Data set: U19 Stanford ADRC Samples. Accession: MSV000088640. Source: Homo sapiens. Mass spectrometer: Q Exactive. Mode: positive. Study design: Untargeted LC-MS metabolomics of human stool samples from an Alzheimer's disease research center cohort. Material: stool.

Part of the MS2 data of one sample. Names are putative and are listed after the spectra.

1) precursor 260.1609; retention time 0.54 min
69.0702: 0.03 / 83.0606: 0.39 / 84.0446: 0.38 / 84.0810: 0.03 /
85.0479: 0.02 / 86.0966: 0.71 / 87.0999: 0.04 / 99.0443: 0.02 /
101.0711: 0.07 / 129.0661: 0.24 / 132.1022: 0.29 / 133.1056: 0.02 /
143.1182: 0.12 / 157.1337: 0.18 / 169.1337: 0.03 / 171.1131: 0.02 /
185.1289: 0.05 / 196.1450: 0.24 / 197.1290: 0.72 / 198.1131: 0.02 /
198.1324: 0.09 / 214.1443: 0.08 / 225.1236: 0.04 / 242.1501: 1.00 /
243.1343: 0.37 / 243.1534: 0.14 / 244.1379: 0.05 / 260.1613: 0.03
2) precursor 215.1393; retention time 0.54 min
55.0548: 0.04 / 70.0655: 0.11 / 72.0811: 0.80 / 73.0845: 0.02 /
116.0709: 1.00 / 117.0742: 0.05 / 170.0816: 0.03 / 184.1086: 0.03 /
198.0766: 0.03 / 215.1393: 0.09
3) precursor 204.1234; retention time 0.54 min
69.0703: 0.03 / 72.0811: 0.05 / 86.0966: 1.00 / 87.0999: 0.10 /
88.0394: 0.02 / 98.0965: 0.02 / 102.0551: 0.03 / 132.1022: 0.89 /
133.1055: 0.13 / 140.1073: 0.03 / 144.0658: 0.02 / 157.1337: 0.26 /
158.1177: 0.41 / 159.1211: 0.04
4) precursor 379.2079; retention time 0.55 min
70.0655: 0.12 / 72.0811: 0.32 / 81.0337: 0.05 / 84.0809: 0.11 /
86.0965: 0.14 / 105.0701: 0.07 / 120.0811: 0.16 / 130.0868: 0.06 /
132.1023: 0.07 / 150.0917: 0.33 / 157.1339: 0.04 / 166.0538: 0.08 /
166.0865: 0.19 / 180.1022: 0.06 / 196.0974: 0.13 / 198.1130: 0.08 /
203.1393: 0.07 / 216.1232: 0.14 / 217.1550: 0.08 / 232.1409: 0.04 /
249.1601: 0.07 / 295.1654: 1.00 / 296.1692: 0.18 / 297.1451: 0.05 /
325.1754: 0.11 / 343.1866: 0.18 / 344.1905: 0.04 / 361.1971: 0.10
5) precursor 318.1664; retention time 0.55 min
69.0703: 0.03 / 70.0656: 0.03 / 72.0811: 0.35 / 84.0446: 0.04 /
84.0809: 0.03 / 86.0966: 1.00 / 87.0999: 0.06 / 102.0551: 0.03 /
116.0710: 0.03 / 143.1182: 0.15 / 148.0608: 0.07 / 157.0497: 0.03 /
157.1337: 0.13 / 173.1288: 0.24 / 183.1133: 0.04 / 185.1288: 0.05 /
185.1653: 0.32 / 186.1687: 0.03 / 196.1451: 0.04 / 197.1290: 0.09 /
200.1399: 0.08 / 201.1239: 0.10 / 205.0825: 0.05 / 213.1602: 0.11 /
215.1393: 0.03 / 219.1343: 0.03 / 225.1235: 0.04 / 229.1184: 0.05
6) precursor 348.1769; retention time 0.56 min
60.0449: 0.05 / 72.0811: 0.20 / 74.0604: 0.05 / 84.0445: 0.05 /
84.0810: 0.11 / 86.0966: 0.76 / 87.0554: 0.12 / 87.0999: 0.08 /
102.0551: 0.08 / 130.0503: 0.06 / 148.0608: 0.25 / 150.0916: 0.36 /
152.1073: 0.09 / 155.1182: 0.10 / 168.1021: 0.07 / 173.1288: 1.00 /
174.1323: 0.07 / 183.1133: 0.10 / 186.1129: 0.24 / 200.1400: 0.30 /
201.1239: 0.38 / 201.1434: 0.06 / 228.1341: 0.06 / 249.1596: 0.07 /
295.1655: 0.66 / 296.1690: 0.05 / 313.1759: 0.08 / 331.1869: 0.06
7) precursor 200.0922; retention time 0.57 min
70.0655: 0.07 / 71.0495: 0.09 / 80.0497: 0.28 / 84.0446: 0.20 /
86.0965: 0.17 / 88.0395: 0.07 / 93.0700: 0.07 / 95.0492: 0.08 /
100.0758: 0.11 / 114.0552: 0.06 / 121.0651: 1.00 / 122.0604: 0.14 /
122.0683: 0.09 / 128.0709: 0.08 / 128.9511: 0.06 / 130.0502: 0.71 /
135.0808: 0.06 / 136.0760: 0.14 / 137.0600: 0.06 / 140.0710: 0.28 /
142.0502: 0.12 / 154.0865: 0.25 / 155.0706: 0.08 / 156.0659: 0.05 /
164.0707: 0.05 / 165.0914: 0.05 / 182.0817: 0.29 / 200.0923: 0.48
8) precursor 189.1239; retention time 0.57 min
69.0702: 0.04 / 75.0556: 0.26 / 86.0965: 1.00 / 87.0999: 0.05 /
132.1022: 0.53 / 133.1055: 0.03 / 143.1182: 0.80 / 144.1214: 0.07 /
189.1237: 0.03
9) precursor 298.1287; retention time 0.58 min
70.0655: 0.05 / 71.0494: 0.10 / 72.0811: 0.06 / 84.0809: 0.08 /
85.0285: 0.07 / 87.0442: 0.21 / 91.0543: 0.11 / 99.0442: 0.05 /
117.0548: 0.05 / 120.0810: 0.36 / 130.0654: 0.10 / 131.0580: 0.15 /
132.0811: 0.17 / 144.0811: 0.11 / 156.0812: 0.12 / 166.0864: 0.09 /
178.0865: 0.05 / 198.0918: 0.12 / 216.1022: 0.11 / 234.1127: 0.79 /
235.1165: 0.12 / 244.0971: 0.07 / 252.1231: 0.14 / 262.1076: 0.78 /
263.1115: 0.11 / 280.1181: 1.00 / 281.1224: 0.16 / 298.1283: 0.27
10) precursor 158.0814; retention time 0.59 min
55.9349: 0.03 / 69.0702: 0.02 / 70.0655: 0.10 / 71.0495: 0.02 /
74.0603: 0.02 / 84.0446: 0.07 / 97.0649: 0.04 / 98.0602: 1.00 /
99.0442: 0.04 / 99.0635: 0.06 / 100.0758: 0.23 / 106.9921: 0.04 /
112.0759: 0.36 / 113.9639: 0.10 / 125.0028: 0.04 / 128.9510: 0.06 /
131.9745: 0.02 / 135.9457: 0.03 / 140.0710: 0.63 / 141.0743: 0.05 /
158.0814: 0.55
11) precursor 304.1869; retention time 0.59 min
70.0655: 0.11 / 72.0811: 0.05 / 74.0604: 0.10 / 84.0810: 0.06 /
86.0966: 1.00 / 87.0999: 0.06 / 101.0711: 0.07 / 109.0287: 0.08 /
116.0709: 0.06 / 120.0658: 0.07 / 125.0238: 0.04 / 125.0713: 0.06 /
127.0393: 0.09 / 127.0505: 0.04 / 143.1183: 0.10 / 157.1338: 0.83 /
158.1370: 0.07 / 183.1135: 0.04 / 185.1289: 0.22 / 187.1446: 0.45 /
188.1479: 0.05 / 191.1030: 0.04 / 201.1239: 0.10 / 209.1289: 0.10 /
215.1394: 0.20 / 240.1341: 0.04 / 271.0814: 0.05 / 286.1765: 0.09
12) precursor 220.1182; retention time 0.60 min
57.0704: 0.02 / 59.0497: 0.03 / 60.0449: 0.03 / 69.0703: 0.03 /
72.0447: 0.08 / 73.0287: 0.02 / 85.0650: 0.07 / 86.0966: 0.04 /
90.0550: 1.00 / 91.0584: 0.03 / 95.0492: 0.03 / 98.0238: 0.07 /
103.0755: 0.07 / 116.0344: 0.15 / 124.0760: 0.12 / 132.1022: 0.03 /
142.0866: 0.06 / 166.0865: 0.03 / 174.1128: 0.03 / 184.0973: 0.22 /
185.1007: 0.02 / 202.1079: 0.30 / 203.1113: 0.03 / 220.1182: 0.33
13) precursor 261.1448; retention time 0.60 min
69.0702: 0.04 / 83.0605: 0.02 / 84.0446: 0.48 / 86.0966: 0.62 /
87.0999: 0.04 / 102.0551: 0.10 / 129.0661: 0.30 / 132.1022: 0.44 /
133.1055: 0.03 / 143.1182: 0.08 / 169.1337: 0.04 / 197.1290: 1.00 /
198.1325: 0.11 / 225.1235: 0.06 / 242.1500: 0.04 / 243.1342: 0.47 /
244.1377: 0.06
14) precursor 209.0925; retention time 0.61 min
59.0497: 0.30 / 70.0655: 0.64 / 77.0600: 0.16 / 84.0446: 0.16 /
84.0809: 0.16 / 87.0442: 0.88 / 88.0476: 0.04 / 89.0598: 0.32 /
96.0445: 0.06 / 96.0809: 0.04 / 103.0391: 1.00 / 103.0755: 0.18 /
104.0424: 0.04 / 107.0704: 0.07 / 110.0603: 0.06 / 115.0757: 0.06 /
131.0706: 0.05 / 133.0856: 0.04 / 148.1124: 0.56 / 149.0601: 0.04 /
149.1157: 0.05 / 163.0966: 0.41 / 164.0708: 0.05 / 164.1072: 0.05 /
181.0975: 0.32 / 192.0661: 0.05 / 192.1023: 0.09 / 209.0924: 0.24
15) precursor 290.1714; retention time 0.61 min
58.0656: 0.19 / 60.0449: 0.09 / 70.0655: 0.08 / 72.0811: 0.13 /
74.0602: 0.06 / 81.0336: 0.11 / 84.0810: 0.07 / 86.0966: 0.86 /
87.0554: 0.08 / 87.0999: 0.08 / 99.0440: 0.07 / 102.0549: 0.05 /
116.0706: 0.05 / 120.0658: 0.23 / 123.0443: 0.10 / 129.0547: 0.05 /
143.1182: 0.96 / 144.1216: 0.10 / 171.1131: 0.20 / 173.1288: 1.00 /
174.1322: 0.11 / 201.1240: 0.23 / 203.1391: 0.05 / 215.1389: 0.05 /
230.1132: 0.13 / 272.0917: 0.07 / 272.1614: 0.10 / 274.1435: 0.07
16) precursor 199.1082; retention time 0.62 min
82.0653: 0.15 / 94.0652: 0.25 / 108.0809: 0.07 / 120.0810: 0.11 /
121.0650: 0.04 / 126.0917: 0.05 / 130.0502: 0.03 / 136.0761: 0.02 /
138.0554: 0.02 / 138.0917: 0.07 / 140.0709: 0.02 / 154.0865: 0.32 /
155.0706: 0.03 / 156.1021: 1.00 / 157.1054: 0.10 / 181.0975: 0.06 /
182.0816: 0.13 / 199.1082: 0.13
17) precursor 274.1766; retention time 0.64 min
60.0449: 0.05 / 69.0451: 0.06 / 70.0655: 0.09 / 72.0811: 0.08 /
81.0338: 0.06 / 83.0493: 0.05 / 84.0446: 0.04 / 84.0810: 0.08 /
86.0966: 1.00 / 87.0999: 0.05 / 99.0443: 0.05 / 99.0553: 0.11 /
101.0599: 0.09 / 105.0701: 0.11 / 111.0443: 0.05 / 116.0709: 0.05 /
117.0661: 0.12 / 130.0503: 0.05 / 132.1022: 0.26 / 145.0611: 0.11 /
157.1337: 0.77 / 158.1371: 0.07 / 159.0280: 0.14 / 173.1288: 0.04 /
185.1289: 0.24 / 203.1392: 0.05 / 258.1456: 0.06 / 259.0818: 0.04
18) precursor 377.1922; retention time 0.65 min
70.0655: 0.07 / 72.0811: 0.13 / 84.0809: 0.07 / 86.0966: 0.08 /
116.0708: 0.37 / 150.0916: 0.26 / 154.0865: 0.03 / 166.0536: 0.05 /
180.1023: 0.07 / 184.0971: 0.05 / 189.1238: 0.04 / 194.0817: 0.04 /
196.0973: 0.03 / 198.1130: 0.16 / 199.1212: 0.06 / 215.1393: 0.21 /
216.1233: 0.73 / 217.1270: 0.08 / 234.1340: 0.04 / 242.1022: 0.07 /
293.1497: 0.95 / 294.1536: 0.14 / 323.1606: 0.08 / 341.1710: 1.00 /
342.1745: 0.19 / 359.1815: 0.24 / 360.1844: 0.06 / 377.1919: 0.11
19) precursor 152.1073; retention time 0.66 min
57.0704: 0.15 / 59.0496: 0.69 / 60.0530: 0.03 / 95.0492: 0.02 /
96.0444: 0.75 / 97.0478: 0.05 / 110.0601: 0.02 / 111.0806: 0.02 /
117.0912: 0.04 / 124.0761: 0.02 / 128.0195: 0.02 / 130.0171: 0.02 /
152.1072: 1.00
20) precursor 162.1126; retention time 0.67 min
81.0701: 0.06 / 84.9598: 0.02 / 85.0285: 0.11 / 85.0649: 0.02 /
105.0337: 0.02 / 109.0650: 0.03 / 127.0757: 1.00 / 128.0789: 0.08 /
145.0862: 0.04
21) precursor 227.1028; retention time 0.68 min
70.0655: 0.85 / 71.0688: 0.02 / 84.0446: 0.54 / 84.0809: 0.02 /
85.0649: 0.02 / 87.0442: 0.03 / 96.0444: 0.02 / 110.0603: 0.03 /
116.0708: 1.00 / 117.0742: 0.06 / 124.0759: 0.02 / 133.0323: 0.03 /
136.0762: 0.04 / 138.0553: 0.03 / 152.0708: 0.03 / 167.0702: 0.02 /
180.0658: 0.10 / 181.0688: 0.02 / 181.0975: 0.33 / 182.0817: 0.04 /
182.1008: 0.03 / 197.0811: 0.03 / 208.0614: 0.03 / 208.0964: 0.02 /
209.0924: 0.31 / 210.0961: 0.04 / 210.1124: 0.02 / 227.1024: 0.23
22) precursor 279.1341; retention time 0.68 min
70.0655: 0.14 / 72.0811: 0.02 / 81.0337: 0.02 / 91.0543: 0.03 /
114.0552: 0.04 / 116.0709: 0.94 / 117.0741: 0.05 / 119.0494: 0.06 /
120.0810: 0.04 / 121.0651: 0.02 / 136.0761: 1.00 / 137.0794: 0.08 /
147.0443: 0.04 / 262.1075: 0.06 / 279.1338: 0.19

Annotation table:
1 (260.1609): C11H22N3O4+; most likely C11H21N3O4 as [M+H]+. No structure assigned. Likely class: Carboxylic acids and derivatives.
Assigned peaks: 83.0606 = C4H7N2+ | 84.0446 = C4H6NO+ | 86.0966 = C5H12N+ | 101.0711 = C4H9N2O+ | 129.0661 = C5H9N2O2+ | 132.1022 = C6H14NO2+ | 143.1182 = C7H15N2O+ | 157.1337 = C8H17N2O+ | 185.1289 = C9H17N2O2+ (C2H5NO2 lost) | 196.1450 = C10H18N3O+ (CH2O2 + H2O lost) | 197.1290 = C10H17N2O2+ (CH5NO2 lost) | 242.1501 = C11H20N3O3+ (H2O lost) | 243.1343 = C11H19N2O4+ (NH3 lost) | 260.1613 = C11H22N3O4+ precursor
Structure candidates for C11H21N3O4 [M+H]+, most likely first: Gln-Ile, CCC(C)C(NC(=O)C(N)CCC(N)=O)C(=O)O (10%) | Gln-Leu, CC(C)CC(NC(=O)C(N)CCC(N)=O)C(=O)O (6%) | something else (84%)
2 (215.1393): [M+H]+, C10H18N2O3, CC(C)C(N)C(=O)N1CCCC1C(=O)O, Valylproline [level 2]. (Carboxylic acids and derivatives).
Assigned peaks: 55.0548 = C4H7+ | 70.0655 = C4H8N+ pyrrolinium (proline/pyrrolidine immonium) | 72.0811 = C4H10N+ valine immonium | 116.0709 = C5H10NO2+ (C5H9NO lost) | 170.0816 = C8H12NO3+ (C2H7N lost) | 215.1393 = C10H19N2O3+ precursor
3 (204.1234): Ion formula C9H18NO4+; adduct and structure open. Likely class: Carboxylic acids and derivatives.
Assigned peaks: 72.0811 = C4H10N+ | 86.0966 = C5H12N+ | 132.1022 = C6H14NO2+ (C3H4O2 lost) | 158.1177 = C8H16NO2+ (CH2O2 lost)
4 (379.2079): C16H31N2O8+; most likely C16H30N2O8 as [M+H]+. No structure assigned. Likely class: Carboxylic acids and derivatives. Confidence 0.95.
Assigned peaks: 70.0655 = C4H8N+ | 72.0811 = C4H10N+ | 81.0337 = C5H5O+ | 84.0809 = C5H10N+ | 86.0965 = C5H12N+ | 105.0701 = C8H9+ | 120.0811 = C8H10N+ | 130.0868 = C6H12NO2+ | 132.1023 = C6H14NO2+ | 150.0917 = C9H12NO+ | 157.1339 = C8H17N2O+ | 166.0865 = C9H12NO2+ | 180.1022 = C10H14NO2+ | 196.0974 = C10H14NO3+ | 198.1130 = C10H16NO3+ | 203.1393 = C9H19N2O3+ | 216.1232 = C10H18NO4+ | 217.1550 = C10H21N2O3+ | 249.1601 = C14H21N2O2+ | 295.1654 = C15H23N2O4+ (CH8O4 lost) | 297.1451 = C14H21N2O5+ (C2H10O3 lost) | 325.1754 = C16H25N2O5+ (3 H2O lost) | 343.1866 = C16H27N2O6+ (2 H2O lost) | 361.1971 = C16H29N2O7+ (H2O lost)
Structure candidates for C16H30N2O8 [M+H]+, most likely first: CC(C)C(NC(=O)C(NCC(=O)C(O)C(O)C(O)CO)C(C)C)C(=O)O (in silico) (12%) | CC(C)C(NC(=O)C(NCC1(O)OC(CO)C(O)C1O)C(C)C)C(=O)O (in silico) (4%) | something else (84%)
5 (318.1664): C13H24N3O6+; most likely C13H23N3O6 as [M+H]+. No structure assigned. Likely class: Polypeptides. Confidence 0.98.
Assigned peaks: 72.0811 = C4H10N+ | 86.0966 = C5H12N+ | 143.1182 = C7H15N2O+ | 148.0608 = C5H10NO4+ | 157.1337 = C8H17N2O+ | 173.1288 = C8H17N2O2+ | 183.1133 = C9H15N2O2+ | 185.1288 = C9H17N2O2+ | 185.1653 = C10H21N2O+ | 197.1290 = C10H17N2O2+ | 200.1399 = C9H18N3O2+ | 201.1239 = C9H17N2O3+ | 205.0825 = C7H13N2O5+ | 213.1602 = C11H21N2O2+ | 229.1184 = C10H17N2O4+ (C3H7NO2 lost)
6 (348.1769): C14H26N3O7+; most likely C14H25N3O7 as [M+H]+. No structure assigned. Likely class: Polypeptides.
Assigned peaks: 60.0449 = C2H6NO+ | 72.0811 = C4H10N+ | 74.0604 = C3H8NO+ | 84.0445 = C4H6NO+ | 84.0810 = C5H10N+ | 86.0966 = C5H12N+ | 87.0554 = C3H7N2O+ | 102.0551 = C4H8NO2+ | 130.0503 = C5H8NO3+ | 148.0608 = C5H10NO4+ | 150.0916 = C9H12NO+ | 152.1073 = C9H14NO+ | 155.1182 = C8H15N2O+ | 168.1021 = C9H14NO2+ | 173.1288 = C8H17N2O2+ | 183.1133 = C9H15N2O2+ | 186.1129 = C9H16NO3+ | 200.1400 = C9H18N3O2+ | 201.1239 = C9H17N2O3+ | 228.1341 = C10H18N3O3+
7 (200.0922): Ion formula C9H14NO4+; adduct and structure open.
Assigned peaks: 70.0655 = C4H8N+ | 71.0495 = C4H7O+ | 80.0497 = C5H6N+ | 84.0446 = C4H6NO+ | 86.0965 = C5H12N+ | 88.0395 = C3H6NO2+ | 93.0700 = C7H9+ | 95.0492 = C6H7O+ | 100.0758 = C5H10NO+ | 114.0552 = C5H8NO2+ (C4H6O2 lost) | 121.0651 = C8H9O+ (CH5NO3 lost) | 122.0604 = C7H8NO+ (C2H6O3 lost) | 128.0709 = C6H10NO2+ (C3H4O2 lost) | 130.0502 = C5H8NO3+ (C4H6O lost) | 136.0760 = C8H10NO+ (CH2O2 + H2O lost) | 137.0600 = C8H9O2+ (CH5NO2 lost) | 140.0710 = C7H10NO2+ (C2H4O2 lost) | 142.0502 = C6H8NO3+ (C3H6O lost) | 154.0865 = C8H12NO2+ (CH2O2 lost) | 155.0706 = C8H11O3+ (CH3NO lost) | 156.0659 = C7H10NO3+ (C2H4O lost) | 164.0707 = C9H10NO2+ (2 H2O lost) | 182.0817 = C9H12NO3+ (H2O lost) | 200.0923 = C9H14NO4+ precursor
8 (189.1239): C8H17N2O3+; most likely C8H16N2O3 as [M+H]+. No structure assigned. Likely class: Carboxylic acids and derivatives.
Assigned peaks: 69.0702 = C5H9+ | 75.0556 = C2H7N2O+ | 86.0965 = C5H12N+ | 132.1022 = C6H14NO2+ (C2H3NO lost) | 143.1182 = C7H15N2O+ (CH2O2 lost) | 189.1237 = C8H17N2O3+ precursor
Structure candidates for C8H16N2O3 [M+H]+, most likely first: Gly-Ile, CCC(C)C(NC(=O)CN)C(=O)O (15%) | Gly-Leu, CC(C)CC(NC(=O)CN)C(=O)O (12%) | something else (73%)
9 (298.1287): Level 3: related to the [M+H]+ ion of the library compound, O=CC(NC(Cc1ccccc1)C(=O)O)C(O)C(O)C(O)CO, with -CH2O (-30.0106 Da). That gives C14H19NO6 ([M+H]+). The formula is firmer than the structure.
Assigned peaks: 85.0285 = C4H5O2+ | 87.0442 = C4H7O2+ | 91.0543 = C7H7+ | 99.0442 = C5H7O2+ | 117.0548 = C5H9O3+ | 120.0810 = C8H10N+ | 130.0654 = C9H8N+ | 132.0811 = C9H10N+ | 144.0811 = C10H10N+ | 156.0812 = C11H10N+ | 166.0864 = C9H12NO2+ | 178.0865 = C10H12NO2+ | 198.0918 = C13H12NO+ | 216.1022 = C13H14NO2+ (CH6O4 lost) | 234.1127 = C13H16NO3+ (CH2O2 + H2O lost) | 244.0971 = C14H14NO3+ (3 H2O lost) | 252.1231 = C13H18NO4+ (CH2O2 lost) | 262.1076 = C14H16NO4+ (2 H2O lost) | 280.1181 = C14H18NO5+ (H2O lost) | 298.1283 = C14H20NO6+ precursor
10 (158.0814): C7H12NO3+; most likely C7H11NO3 as [M+H]+. No structure assigned.
Assigned peaks: 70.0655 = C4H8N+ (C3H4O3 lost) | 84.0446 = C4H6NO+ (C3H6O2 lost) | 97.0649 = C6H9O+ (CH3NO2 lost) | 98.0602 = C5H8NO+ (C2H4O2 lost) | 99.0442 = C5H7O2+ (C2H5NO lost) | 100.0758 = C5H10NO+ (C2H2O2 lost) | 112.0759 = C6H10NO+ (CH2O2 lost) | 140.0710 = C7H10NO2+ (H2O lost) | 158.0814 = C7H12NO3+ precursor
Structure candidates for C7H11NO3 [M+H]+, most likely first: N-acetylproline, CC(=O)N1CCCC1C(=O)O (14%) | something else (86%)
11 (304.1869): C13H26N3O5+; most likely C13H25N3O5 as [M+H]+. No structure assigned. Likely class: Polypeptides. Confidence 0.97.
Assigned peaks: 70.0655 = C4H8N+ | 72.0811 = C4H10N+ | 74.0604 = C3H8NO+ | 84.0810 = C5H10N+ | 86.0966 = C5H12N+ | 101.0711 = C4H9N2O+ | 109.0287 = C6H5O2+ | 116.0709 = C5H10NO2+ | 120.0658 = C4H10NO3+ | 125.0713 = C6H9N2O+ | 127.0393 = C6H7O3+ | 143.1183 = C7H15N2O+ | 157.1338 = C8H17N2O+ | 185.1289 = C9H17N2O2+ | 187.1446 = C9H19N2O2+ | 201.1239 = C9H17N2O3+ | 209.1289 = C11H17N2O2+ (C2H9NO3 lost) | 215.1394 = C10H19N2O3+ (C3H7NO2 lost) | 240.1341 = C11H18N3O3+ (C2H8O2 lost) | 286.1765 = C13H24N3O4+ (H2O lost)
Structure candidates for C13H25N3O5 [M+H]+, most likely first: Ile-Ala-Thr, CCC(C)C(N)C(=O)NC(C)C(=O)NC(C(=O)O)C(C)O (24%) | Leu-Ala-Thr, CC(C)CC(N)C(=O)NC(C)C(=O)NC(C(=O)O)C(C)O (6%) | something else (70%)
12 (220.1182): [M+H]+ of pantothenic acid (C9H17NO5); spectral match. CC(C)(CO)C(O)C(=O)NCCC(=O)O. Class: Organic oxygen compounds > Organooxygen compounds.
Assigned peaks: 57.0704 = C4H9+ | 59.0497 = C3H7O+ | 69.0703 = C5H9+ | 72.0447 = C3H6NO+ | 73.0287 = C3H5O2+ | 85.0650 = C5H9O+ | 86.0966 = C5H12N+ | 90.0550 = C3H8NO2+ | 95.0492 = C6H7O+ | 98.0238 = C4H4NO2+ | 103.0755 = C5H11O2+ | 116.0344 = C4H6NO3+ | 124.0760 = C7H10NO+ (C2H8O4 lost) | 142.0866 = C7H12NO2+ (C2H6O3 lost) | 166.0865 = C9H12NO2+ (3 H2O lost) | 174.1128 = C8H16NO3+ (CH2O2 lost) | 184.0973 = C9H14NO3+ (2 H2O lost) | 202.1079 = C9H16NO4+ (H2O lost) | 220.1182 = C9H18NO5+ precursor
13 (261.1448): C11H21N2O5+; most likely C11H20N2O5 as [M+H]+. No structure assigned. Likely class: Carboxylic acids and derivatives.
Assigned peaks: 84.0446 = C4H6NO+ | 86.0966 = C5H12N+ | 102.0551 = C4H8NO2+ | 129.0661 = C5H9N2O2+ | 132.1022 = C6H14NO2+ | 143.1182 = C7H15N2O+ | 197.1290 = C10H17N2O2+ (CH2O2 + H2O lost) | 225.1235 = C11H17N2O3+ (2 H2O lost) | 243.1342 = C11H19N2O4+ (H2O lost)
Structure candidates for C11H20N2O5 [M+H]+, most likely first: glutamylisoleucine, CCC(C)C(NC(=O)C(N)CCC(=O)O)C(=O)O (43%) | Glu-Leu, CC(C)CC(NC(=O)C(N)CCC(=O)O)C(=O)O (3%) | gamma-Glu-Ile, CCC(C)C(NC(=O)CCC(N)C(=O)O)C(=O)O (3%) | something else (51%)
14 (209.0925): Ion formula C10H13N2O3+; adduct and structure open. Confidence 0.97.
Assigned peaks: 59.0497 = C3H7O+ | 70.0655 = C4H8N+ | 77.0600 = C3H9O2+ | 84.0446 = C4H6NO+ | 84.0809 = C5H10N+ | 87.0442 = C4H7O2+ | 89.0598 = C4H9O2+ | 96.0445 = C5H6NO+ | 103.0391 = C4H7O3+ | 110.0603 = C6H8NO+ (C4H5NO2 lost) | 115.0757 = C6H11O2+ (C4H2N2O lost) | 131.0706 = C6H11O3+ (C4H2N2 lost) | 149.0601 = C9H9O2+ (CH4N2O lost) | 164.0708 = C9H10NO2+ (CH3NO lost) | 181.0975 = C9H13N2O2+ (CO lost) | 192.0661 = C10H10NO3+ (NH3 lost) | 209.0924 = C10H13N2O3+ precursor
Structure candidates, most likely first: 1,7-diazatricyclo[7.3.0.03,7]dodecane-2,6,8-trione, O=C1C2CCC(=O)N2C(=O)C2CCCN12 as [M+H]+ (40%) | Cyclo(Pro-Glu), O=C(O)CCC1NC(=O)C2CCCN2C1=O as [M+H-H2O]+ (12%) | 1,7-diazatricyclo[7.3.0.03,7]dodecane-2,5,8-trione, O=C1CC2C(=O)N3CCCC3C(=O)N2C1 as [M+H]+ (in silico) (3%) | something else (45%)
15 (290.1714): C12H24N3O5+; most likely C12H23N3O5 as [M+H]+. No structure assigned. Likely class: Carboxylic acids and derivatives. Confidence 0.95.
Assigned peaks: 58.0656 = C3H8N+ | 60.0449 = C2H6NO+ | 70.0655 = C4H8N+ | 72.0811 = C4H10N+ | 74.0602 = C3H8NO+ | 81.0336 = C5H5O+ | 84.0810 = C5H10N+ | 86.0966 = C5H12N+ | 87.0554 = C3H7N2O+ | 99.0440 = C5H7O2+ | 102.0549 = C4H8NO2+ | 116.0706 = C5H10NO2+ | 120.0658 = C4H10NO3+ | 123.0443 = C7H7O2+ | 129.0547 = C6H9O3+ | 143.1182 = C7H15N2O+ | 171.1131 = C8H15N2O2+ | 173.1288 = C8H17N2O2+ | 201.1240 = C9H17N2O3+ (C3H7NO2 lost) | 203.1391 = C9H19N2O3+ (C3H5NO2 lost) | 215.1389 = C10H19N2O3+ (C2H5NO2 lost) | 230.1132 = C9H16N3O4+ (C3H8O lost) | 272.1614 = C12H22N3O4+ (H2O lost)
Structure candidates for C12H23N3O5 [M+H]+, most likely first: Leu-Ser-Ala, CC(C)CC(N)C(=O)NC(CO)C(=O)NC(C)C(=O)O (8%) | Ser-Leu-Ala, CC(C)CC(NC(=O)C(N)CO)C(=O)NC(C)C(=O)O (7%) | Gly-Leu-Thr, CC(C)CC(NC(=O)CN)C(=O)NC(C(=O)O)C(C)O (6%) | something else (79%)
16 (199.1082): Ion formula probably C9H15N2O3+.
Assigned peaks: 82.0653 = C5H8N+ | 94.0652 = C6H8N+ | 108.0809 = C7H10N+ (C2H5NO3 lost) | 120.0810 = C8H10N+ (CH5NO3 lost) | 121.0650 = C8H9O+ (CH6N2O2 lost) | 126.0917 = C7H12NO+ (C2H3NO2 lost) | 138.0917 = C8H12NO+ (CH3NO2 lost) | 154.0865 = C8H12NO2+ (CH3NO lost) | 156.1021 = C8H14NO2+ (HNCO lost) | 181.0975 = C9H13N2O2+ (H2O lost) | 182.0816 = C9H12NO3+ (NH3 lost) | 199.1082 = C9H15N2O3+ precursor
17 (274.1766): C12H24N3O4+; most likely C12H23N3O4 as [M+H]+. No structure assigned. Confidence 0.96.
Assigned peaks: 60.0449 = C2H6NO+ | 69.0451 = C3H5N2+ | 70.0655 = C4H8N+ | 72.0811 = C4H10N+ | 81.0338 = C5H5O+ | 83.0493 = C5H7O+ | 84.0810 = C5H10N+ | 86.0966 = C5H12N+ | 99.0443 = C5H7O2+ | 99.0553 = C4H7N2O+ | 101.0599 = C5H9O2+ | 105.0701 = C8H9+ | 111.0443 = C6H7O2+ | 116.0709 = C5H10NO2+ | 117.0661 = C4H9N2O2+ | 130.0503 = C5H8NO3+ | 132.1022 = C6H14NO2+ | 145.0611 = C5H9N2O3+ | 157.1337 = C8H17N2O+ | 173.1288 = C8H17N2O2+ | 185.1289 = C9H17N2O2+ (C3H7NO2 lost) | 203.1392 = C9H19N2O3+ (C3H5NO lost) | 258.1456 = C11H20N3O4+ (CH4 lost)
Structure candidates for C12H23N3O4 [M+H]+, most likely first: Ala-Leu-Ala, CC(C)CC(NC(=O)C(C)N)C(=O)NC(C)C(=O)O (17%) | Ala-Ile-Ala, CCC(C)C(NC(=O)C(C)N)C(=O)NC(C)C(=O)O (10%) | Ala-Ala-Ile, CCC(C)C(NC(=O)C(C)NC(=O)C(C)N)C(=O)O (7%) | Leu-Ala-Ala, CC(C)CC(N)C(=O)NC(C)C(=O)NC(C)C(=O)O (4%) | something else (62%)
18 (377.1922): C16H29N2O8+; most likely C16H28N2O8 as [M+H]+. No structure assigned. Likely class: Carboxylic acids and derivatives. Confidence 0.90.
Assigned peaks: 70.0655 = C4H8N+ | 72.0811 = C4H10N+ | 84.0809 = C5H10N+ | 86.0966 = C5H12N+ | 116.0708 = C5H10NO2+ | 150.0916 = C9H12NO+ | 180.1023 = C10H14NO2+ | 184.0971 = C9H14NO3+ | 194.0817 = C10H12NO3+ | 198.1130 = C10H16NO3+ | 215.1393 = C10H19N2O3+ | 216.1233 = C10H18NO4+ | 234.1340 = C10H20NO5+ | 242.1022 = C11H16NO5+ | 293.1497 = C15H21N2O4+ (CH8O4 lost) | 323.1606 = C16H23N2O5+ (3 H2O lost) | 341.1710 = C16H25N2O6+ (2 H2O lost) | 359.1815 = C16H27N2O7+ (H2O lost) | 377.1919 = C16H29N2O8+ precursor
Structure candidates for C16H28N2O8 [M+H]+, most likely first: CC(C)C(NCC(=O)C(O)C(O)C(O)CO)C(=O)N1CCCC1C(=O)O (in silico) (9%) | CC(C)C(NCC1(O)OC(CO)C(O)C1O)C(=O)N1CCCC1C(=O)O (in silico) (5%) | something else (86%)
19 (152.1073): Ion formula C9H14NO+; adduct and structure open.
Assigned peaks: 57.0704 = C4H9+ (C5H5NO lost) | 59.0496 = C3H7O+ (C6H7N lost) | 96.0444 = C5H6NO+ (C4H8 lost) | 152.1072 = C9H14NO+ precursor
20 (162.1126): Ion formula C7H16NO3+; adduct and structure open. Confidence 1.00.
Assigned peaks: 81.0701 = C6H9+ (CH7NO3 lost) | 85.0285 = C4H5O2+ (C3H11NO lost) | 127.0757 = C7H11O2+ (H2O + NH3 lost) | 145.0862 = C7H13O3+ (NH3 lost)
21 (227.1028): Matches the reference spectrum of PyroGlu-Pro. Formula C10H14N2O4, ion [M+H]+, structure O=C1CCC(C(=O)N2CCCC2C(=O)O)N1. Regioisomers cannot be ruled out by MS2. Belongs to Organic acids and derivatives / Carboxylic acids and derivatives.
Assigned peaks: 70.0655 = C4H8N+ pyrrolinium (proline/pyrrolidine immonium) | 84.0446 = C4H6NO+ | 84.0809 = C5H10N+ | 110.0603 = C6H8NO+ | 116.0708 = C5H10NO2+ | 136.0762 = C8H10NO+ (C2H5NO3 lost) | 138.0553 = C7H8NO2+ (C3H7NO2 lost) | 167.0702 = C9H11O3+ (CH4N2O lost) | 180.0658 = C9H10NO3+ (CH5NO lost) | 181.0975 = C9H13N2O2+ (CH2O2 lost) | 182.0817 = C9H12NO3+ (CH3NO lost) | 209.0924 = C10H13N2O3+ (H2O lost) | 227.1024 = C10H15N2O4+ precursor
22 (279.1341): [M+H]+ of tyrosyl-proline (C14H18N2O4); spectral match. NC(Cc1ccc(O)cc1)C(=O)N1CCCC1C(=O)O. (Carboxylic acids and derivatives).
Assigned peaks: 70.0655 = C4H8N+ pyrrolinium (proline/pyrrolidine immonium) | 72.0811 = C4H10N+ | 91.0543 = C7H7+ benzyl/tropylium | 114.0552 = C5H8NO2+ | 116.0709 = C5H10NO2+ | 119.0494 = C8H7O+ | 120.0810 = C8H10N+ phenylalanine immonium | 121.0651 = C8H9O+ | 136.0761 = C8H10NO+ tyrosine immonium | 147.0443 = C9H7O2+ | 262.1075 = C14H16NO4+ (NH3 lost) | 279.1338 = C14H19N2O4+ precursor
